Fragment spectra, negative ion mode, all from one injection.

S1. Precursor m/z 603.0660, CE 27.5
71.0139; 0.01 | 79.9575; 0.04 | 96.9602; 1.00 (HO4S-) | 299.0206; 0.01 | 329.0667; 0.01 | 603.0679; 0.01 (C23H23O17S- (precursor))
Call: Ion C23H23O17S-; neutral C23H24O17S, RDBE 12; structure open.

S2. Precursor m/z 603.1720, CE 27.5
57.0345; 0.07 (C3H5O-) | 59.0138; 0.17 (C2H3O2-) | 71.0138; 0.02 | 81.0345; 0.02 | 83.0141; 0.06 (C4H3O2-) | 125.0246; 1.00 (C6H5O3-) | 139.0403; 0.03 | 149.0248; 0.08 (C8H5O3-) | 153.0192; 0.03 | 165.0559; 0.18 (C9H9O3-) | 167.0352; 0.07 (C8H7O4-) | 269.0661; 0.04 | 311.0773; 0.08 (C14H15O8-) | 437.1094; 0.14 (C20H21O11-)
Call: Ion formula probably C29H31O14-.

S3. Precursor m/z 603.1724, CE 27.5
59.0139; 0.08 (C2H3O2-) | 88.9881; 0.23 (C2HO4-) | 267.0661; 0.15 (C16H11O4-) | 279.0662; 0.33 (C17H11O4-) | 291.0661; 0.15 (C18H11O4-) | 294.0886; 0.06 | 295.0612; 0.29 (C17H11O5-) | 306.0896; 0.15 (C19H14O4-•) | 307.0611; 0.42 (C18H11O5-) | 310.0846; 0.38 (C18H14O5-•) | 322.0848; 0.23 (C19H14O5-•) | 325.1078; 0.77 (C19H17O5-) | 337.1087; 1.00 (C20H17O5-) | 554.4562; 0.05
Call: Ion C29H31O14-, likely [M-H]- of C29H32O14; structure open.

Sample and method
Organism listed for the study: Scutellaria barbata
Acquired on: Q Exactive
Dataset: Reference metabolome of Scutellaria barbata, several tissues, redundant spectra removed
